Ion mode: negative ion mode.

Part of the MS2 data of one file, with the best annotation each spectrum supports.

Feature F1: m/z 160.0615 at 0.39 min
74.0246  100 (C2H4NO2- (loss of C4H6O2)); 98.0248  34 (C4H4NO2- (loss of C2H6O2)); 116.0354  22 (C4H6NO3- (loss of C2H4O)); 61.9880  19; 70.0296  13 (C3H4NO- (loss of C3H6O3)); 72.0089  13; 160.0616  7 (precursor); 98.0612  5; 72.0453  5 (C3H6NO- (loss of C3H4O3)); 118.0511  5 (C4H8NO3- (loss of C2H2O)); 58.0295  3
What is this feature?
C6H11NO4, [M-H]-: C(=O)(O)C(N=C(C)O)C(C)O or an isomer (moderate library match).

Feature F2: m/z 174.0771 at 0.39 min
72.0089  100 (C2H2NO2-); 57.0342  17 (C3H5O-); 130.0510  9 (C5H8NO3- (loss of C2H4O)); 174.0772  7 (precursor); 59.0134  1; 86.0248  1; 94.0666  1; 85.0291  1
What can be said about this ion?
Likely formula C7H13NO4 ([M-H]-, ion C7H12NO4-). Estimated probability 0.92.

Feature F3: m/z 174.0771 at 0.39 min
72.0089  100 (C2H2NO2-); 57.0342  19 (C3H5O-); 130.0511  9 (C5H8NO3- (loss of C2H4O)); 174.0771  8 (precursor)
What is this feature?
Likely formula C7H13NO4 ([M-H]-, ion C7H12NO4-). Estimated probability 0.92.

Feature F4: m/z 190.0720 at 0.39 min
133.0142  100 (C4H5O5- (loss of C3H7N)); 146.0458  44 (C5H8NO4- (loss of C2H4O)); 128.0352  41 (C5H6NO3- (loss of C2H6O2)); 103.0037  29 (C3H3O4- (loss of C4H9NO)); 160.0614  21 (C6H10NO4- (loss of CH2O)); 190.0720  12 (precursor); 161.0567  5; 134.0176  4; 163.0611  3; 129.0386  2; 147.0492  2; 149.0453  2; 129.0193  2; 131.0349  2
Identity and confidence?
Composition C7H12NO5-; not identified further. Estimated probability 1.00.

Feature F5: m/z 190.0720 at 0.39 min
146.0460  100 (C5H8NO4- (loss of C2H4O)); 102.0562  66 (C4H8NO2- (loss of C3H4O3)); 72.0090  33 (C2H2NO2-); 190.0722  27 (precursor); 118.0511  25 (C4H8NO3- (loss of C3H4O2)); 74.0247  23 (C2H4NO2-); 143.8652  14
Annotation?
Composition C7H12NO5-; not identified further. Class: Carboxylic acids and derivatives. Estimated probability 1.00.

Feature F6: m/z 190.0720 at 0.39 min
146.0460  100 (C5H8NO4- (loss of C2H4O)); 143.8652  64; 102.0562  39 (C4H8NO2- (loss of C3H4O3)); 161.8759  36
Annotation?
Composition C7H12NO5-; not identified further. Estimated probability 1.00.

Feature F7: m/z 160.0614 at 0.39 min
74.0246  100 (C2H4NO2- (loss of C4H6O2)); 98.0248  37 (C4H4NO2- (loss of C2H6O2)); 116.0353  23 (C4H6NO3- (loss of C2H4O)); 61.9880  16; 72.0089  14; 70.0296  12 (C3H4NO- (loss of C3H6O3)); 160.0618  7 (precursor); 98.0611  6; 118.0510  6 (C4H8NO3- (loss of C2H2O)); 72.0453  5 (C3H6NO- (loss of C3H4O3))
Which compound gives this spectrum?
[M-H]- of C6H11NO4; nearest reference C(C)(O)=NC(C(=O)O)C(C)O, or a close isomer. Possibly an in-source product of F4.

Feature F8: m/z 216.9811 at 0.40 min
96.9601  100 (HO4S-); 96.9696  93; 137.0244  57 (C7H5O3- (loss of SO3)); 78.9590  26; 216.9813  20 (precursor); 198.9183  16; 181.0718  13; 93.0346  5 (C6H5O-)
Which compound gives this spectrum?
Likely formula C7H6O6S ([M-H]-, ion C7H5O6S-). Estimated probability 1.00.
Ranked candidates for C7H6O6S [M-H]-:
  sulfo 4-hydroxybenzoate, O=C(OS(=O)(=O)O)c1ccc(O)cc1 (34%)
  sulfo 2-hydroxybenzoate, O=C(OS(=O)(=O)O)c1ccccc1O (16%)
  4-Hydroxybenzoic acid sulfate, O=C(O)c1ccc(OS(=O)(=O)O)cc1 (3%)
  not listed (47%)

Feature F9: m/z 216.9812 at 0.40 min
96.9602  100 (HO4S-); 96.9697  77; 137.0245  59 (C7H5O3- (loss of SO3)); 216.9814  22 (precursor); 78.9589  22; 181.0721  14; 198.9188  14; 93.0348  6 (C6H5O-); 172.9918  4
Best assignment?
Likely formula C7H6O6S ([M-H]-, ion C7H5O6S-). Estimated probability 1.00.
Ranked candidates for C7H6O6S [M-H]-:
  sulfo 4-hydroxybenzoate, O=C(OS(=O)(=O)O)c1ccc(O)cc1 (34%)
  sulfo 2-hydroxybenzoate, O=C(OS(=O)(=O)O)c1ccccc1O (16%)
  4-Hydroxybenzoic acid sulfate, O=C(O)c1ccc(OS(=O)(=O)O)cc1 (3%)
  not listed (47%)

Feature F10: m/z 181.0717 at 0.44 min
181.0717  100 (precursor); 101.0245  69 (C4H5O3- (loss of C2H8O3)); 89.0244  63 (C3H5O3- (loss of C3H8O3)); 71.0137  50 (C3H3O2-); 59.0136  30 (C2H3O2-); 163.0611  20 (C6H11O5- (loss of H2O)); 85.0294  14 (C4H5O2- (loss of C2H8O4)); 119.0349  13 (C4H7O4- (loss of C2H6O2)); 73.0293  11 (C3H5O2-); 131.0349  7 (C5H7O4- (loss of CH6O2)); 113.0245  6 (C5H5O3- (loss of CH8O3)); 83.0139  5 (C4H3O2- (loss of C2H10O4)); 97.0297  4 (C5H5O2- (loss of CH8O4)); 72.9929  3
Identity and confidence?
Tentative: Mannitol (C6H14O6, [M-H]-), OCC(O)C(O)C(O)C(O)CO, or a close isomer.

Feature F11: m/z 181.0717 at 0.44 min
181.0720  100 (precursor); 101.0245  69 (C4H5O3- (loss of C2H8O3)); 89.0244  59 (C3H5O3- (loss of C3H8O3)); 71.0137  51 (C3H3O2-); 59.0135  30 (C2H3O2-); 163.0614  21 (C6H11O5- (loss of H2O)); 85.0295  14 (C4H5O2- (loss of C2H8O4)); 61.9881  13; 119.0351  13 (C4H7O4- (loss of C2H6O2)); 73.0293  11 (C3H5O2-); 113.0246  8 (C5H5O3- (loss of CH8O3)); 131.0352  6 (C5H7O4- (loss of CH6O2)); 83.0138  4 (C4H3O2- (loss of C2H10O4)); 96.9601  4
Best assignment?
Level 3: C6H14O6 | [M-H]- | Mannitol or isomer | OCC(O)C(O)C(O)C(O)CO

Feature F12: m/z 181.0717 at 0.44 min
181.0720  100 (precursor); 101.0246  71 (C4H5O3- (loss of C2H8O3)); 89.0244  59 (C3H5O3- (loss of C3H8O3)); 71.0136  53 (C3H3O2-); 59.0135  31 (C2H3O2-); 163.0612  21 (C6H11O5- (loss of H2O)); 85.0294  14 (C4H5O2- (loss of C2H8O4)); 119.0352  14 (C4H7O4- (loss of C2H6O2)); 73.0294  11 (C3H5O2-); 131.0350  8 (C5H7O4- (loss of CH6O2)); 113.0245  8 (C5H5O3- (loss of CH8O3)); 97.0298  4 (C5H5O2- (loss of CH8O4)); 83.0138  4 (C4H3O2- (loss of C2H10O4)); 87.0088  4 (C3H3O3- (loss of C3H10O3))
Which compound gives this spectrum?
Formula C6H14O6, ion [M-H]-. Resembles Mannitol (OCC(O)C(O)C(O)C(O)CO) but not peak for peak; possibly an isomer.

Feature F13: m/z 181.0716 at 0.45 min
181.0718  100 (precursor); 101.0245  77 (C4H5O3- (loss of C2H8O3)); 89.0243  60 (C3H5O3- (loss of C3H8O3)); 71.0136  56 (C3H3O2-); 59.0135  31 (C2H3O2-); 163.0612  20 (C6H11O5- (loss of H2O)); 85.0295  15 (C4H5O2- (loss of C2H8O4)); 136.9837  15; 119.0349  14 (C4H7O4- (loss of C2H6O2)); 73.0293  10 (C3H5O2-); 113.0245  7 (C5H5O3- (loss of CH8O3))
Identity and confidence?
Formula C6H14O6, ion [M-H]-. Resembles Mannitol (OCC(O)C(O)C(O)C(O)CO) but not peak for peak; possibly an isomer.

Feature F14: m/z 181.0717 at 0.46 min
71.0136  100 (C3H3O2-); 101.0245  67 (C4H5O3- (loss of C2H8O3)); 181.0720  65 (precursor); 59.0135  48 (C2H3O2-); 89.0244  46 (C3H5O3- (loss of C3H8O3)); 85.0294  18 (C4H5O2- (loss of C2H8O4)); 73.0293  15 (C3H5O2-); 163.0611  11 (C6H11O5- (loss of H2O)); 83.0138  10 (C4H3O2- (loss of C2H10O4)); 119.0350  8 (C4H7O4- (loss of C2H6O2)); 58.0057  7; 113.0246  6 (C5H5O3- (loss of CH8O3)); 72.9930  6; 57.0342  4 (C3H5O-)
Identity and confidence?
[M-H]- of C6H14O6. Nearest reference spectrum Mannitol, OCC(O)C(O)C(O)C(O)CO; the fit is partial, so an isomer is as likely.

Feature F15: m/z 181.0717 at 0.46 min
71.0137  100 (C3H3O2-); 181.0717  78 (precursor); 101.0245  71 (C4H5O3- (loss of C2H8O3)); 89.0244  50 (C3H5O3- (loss of C3H8O3)); 59.0136  44 (C2H3O2-); 85.0295  17 (C4H5O2- (loss of C2H8O4)); 73.0293  15 (C3H5O2-); 163.0611  14 (C6H11O5- (loss of H2O)); 83.0139  12 (C4H3O2- (loss of C2H10O4)); 119.0350  7 (C4H7O4- (loss of C2H6O2)); 113.0245  7 (C5H5O3- (loss of CH8O3)); 72.9929  7; 58.0056  6; 97.0293  5 (C5H5O2- (loss of CH8O4))
What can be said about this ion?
[M-H]- of C6H14O6. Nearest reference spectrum Mannitol, OCC(O)C(O)C(O)C(O)CO; the fit is partial, so an isomer is as likely.

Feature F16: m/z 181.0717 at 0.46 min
71.0136  100 (C3H3O2-); 181.0719  67 (precursor); 101.0244  65 (C4H5O3- (loss of C2H8O3)); 59.0135  48 (C2H3O2-); 89.0243  47 (C3H5O3- (loss of C3H8O3)); 85.0295  18 (C4H5O2- (loss of C2H8O4)); 73.0293  16 (C3H5O2-); 163.0614  13 (C6H11O5- (loss of H2O)); 83.0138  9; 92.9939  8; 119.0348  8 (C4H7O4- (loss of C2H6O2)); 113.0246  7 (C5H5O3- (loss of CH8O3)); 136.9836  7; 72.9930  5
Best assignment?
Tentative: Mannitol (C6H14O6, [M-H]-), OCC(O)C(O)C(O)C(O)CO, or a close isomer.

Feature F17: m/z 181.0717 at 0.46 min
71.0136  100 (C3H3O2-); 181.0716  97 (precursor); 101.0244  72 (C4H5O3- (loss of C2H8O3)); 89.0243  50 (C3H5O3- (loss of C3H8O3)); 59.0135  40 (C2H3O2-); 136.9834  28; 92.9937  23; 85.0294  18 (C4H5O2- (loss of C2H8O4)); 163.0611  15 (C6H11O5- (loss of H2O)); 73.0293  15 (C3H5O2-)
Best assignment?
Level 3: C6H14O6 | [M-H]- | Mannitol or isomer | OCC(O)C(O)C(O)C(O)CO

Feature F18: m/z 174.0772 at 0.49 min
72.0090  100 (C2H2NO2-); 130.0509  14 (C5H8NO3- (loss of C2H4O)); 174.0770  12 (precursor); 57.0343  9 (C3H5O-)
Which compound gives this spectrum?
Likely formula C7H13NO4 ([M-H]-, ion C7H12NO4-). Estimated probability 0.92.

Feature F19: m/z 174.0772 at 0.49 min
72.0090  100 (C2H2NO2-); 130.0510  15 (C5H8NO3- (loss of C2H4O)); 174.0770  12 (precursor); 57.0343  9 (C3H5O-)
Best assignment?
Likely formula C7H13NO4 ([M-H]-, ion C7H12NO4-). Estimated probability 0.92.

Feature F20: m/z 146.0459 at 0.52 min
102.0198  100 (C3H4NO3- (loss of C2H4O)); 84.0090  33 (C3H2NO2- (loss of C2H6O2)); 84.0456  29 (C4H6NO- (loss of CH2O3)); 146.0458  26 (precursor)
Identity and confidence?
Likely formula C5H9NO4 ([M-H]-, ion C5H8NO4-). Estimated probability 0.90.
Ranked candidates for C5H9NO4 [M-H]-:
  2-formamido-3-hydroxybutanoic acid, CC(O)C(NC=O)C(=O)O (16%)
  not listed (84%)

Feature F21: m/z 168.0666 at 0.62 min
150.0561  100 (C8H8NO2- (loss of H2O)); 122.0612  41 (C7H8NO- (loss of CH2O2)); 168.0668  36 (precursor); 166.0511  25; 138.0562  17 (C7H8NO2- (loss of CH2O))
Annotation?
Composition C8H10NO3-; not identified further. Class: Pyridines and derivatives. Estimated probability 1.00.

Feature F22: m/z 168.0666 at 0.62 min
150.0563  100 (C8H8NO2- (loss of H2O)); 122.0613  36 (C7H8NO- (loss of CH2O2)); 96.9602  32; 168.0668  31 (precursor); 166.0512  26
Identity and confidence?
Composition C8H10NO3-; not identified further. Class: Pyridines and derivatives. Estimated probability 1.00.

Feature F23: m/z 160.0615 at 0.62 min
74.0247  100 (C2H4NO2- glycinate); 116.0355  40 (C4H6NO3- (loss of C2H4O)); 98.0249  30 (C4H4NO2- (loss of C2H6O2)); 70.0298  20 (C3H4NO- (loss of C3H6O3)); 160.0616  10 (precursor); 72.0454  5 (C3H6NO- (loss of C3H4O3)); 98.0613  4
What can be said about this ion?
C6H11NO4, [M-H]-, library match (level 2). SMILES CC(O)=NC(C(=O)O)C(C)O

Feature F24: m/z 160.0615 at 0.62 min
74.0246  100 (C2H4NO2- (loss of C4H6O2)); 116.0354  38 (C4H6NO3- (loss of C2H4O)); 98.0249  28 (C4H4NO2- (loss of C2H6O2)); 70.0296  18 (C3H4NO- (loss of C3H6O3)); 61.9881  17; 72.0089  14; 160.0617  12 (precursor); 118.0511  7 (C4H8NO3- (loss of C2H2O))
Which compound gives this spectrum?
[M-H]- of C6H11NO4; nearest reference CC(O)=NC(C(=O)O)C(C)O, or a close isomer.

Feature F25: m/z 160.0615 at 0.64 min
74.0245  100 (C2H4NO2- glycinate); 116.0352  36 (C4H6NO3- (loss of C2H4O)); 98.0247  28 (C4H4NO2- (loss of C2H6O2)); 70.0296  19 (C3H4NO- (loss of C3H6O3)); 160.0616  10 (precursor); 98.0610  4; 72.0452  4 (C3H6NO- (loss of C3H4O3))
Best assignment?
Level 2: C6H11NO4 | [M-H]- | CC(O)=NC(C(=O)O)C(C)O

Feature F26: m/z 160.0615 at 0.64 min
74.0246  100 (C2H4NO2- glycinate); 98.0248  36 (C4H4NO2- (loss of C2H6O2)); 116.0354  23 (C4H6NO3- (loss of C2H4O)); 70.0297  14 (C3H4NO- (loss of C3H6O3)); 160.0616  6 (precursor); 72.0454  5 (C3H6NO- (loss of C3H4O3)); 98.0613  4
Which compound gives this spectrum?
[M-H]- of C6H11NO4; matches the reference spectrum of CC(O)C(N=C(C)O)C(=O)O.

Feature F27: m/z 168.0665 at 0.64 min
150.0561  100 (C8H8NO2- (loss of H2O)); 122.0612  92 (C7H8NO- (loss of CH2O2)); 108.0456  32 (C6H6NO- (loss of C2H4O2)); 166.0510  30; 168.0667  29 (precursor); 138.0561  28 (C7H8NO2- (loss of CH2O)); 121.0533  13 (C7H7NO-•)
What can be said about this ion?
Neutral formula C8H11NO3 ([M-H]-); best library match pyridoxine, SMILES Cc1ncc(CO)c(CO)c1O.

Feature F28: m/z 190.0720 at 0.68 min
146.0459  100 (C5H8NO4- (loss of C2H4O)); 102.0561  32 (C4H8NO2- (loss of C3H4O3)); 190.0723  19 (precursor); 143.8651  13
Best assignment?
Composition C7H12NO5-; not identified further. Estimated probability 1.00.

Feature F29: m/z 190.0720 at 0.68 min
146.0459  100 (C5H8NO4- (loss of C2H4O)); 102.0561  42 (C4H8NO2- (loss of C3H4O3)); 190.0723  22 (precursor); 74.0247  20 (C2H4NO2-)
Best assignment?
Composition C7H12NO5-; not identified further. Estimated probability 1.00.

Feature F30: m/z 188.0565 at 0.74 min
84.0456  100 (C4H6NO-); 100.0406  73 (C4H6NO2- (loss of C3H4O3)); 126.0562  55 (C6H8NO2- (loss of CH2O3)); 141.8682  44; 144.0667  34 (C6H10NO3- (loss of CO2)); 188.0568  17 (precursor); 87.0089  14 (C3H3O3-); 144.0305  14 (C5H6NO4- (loss of C2H4O)); 72.0454  11 (C3H6NO-)
Annotation?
Composition C7H10NO5-; not identified further. Estimated probability 1.00.
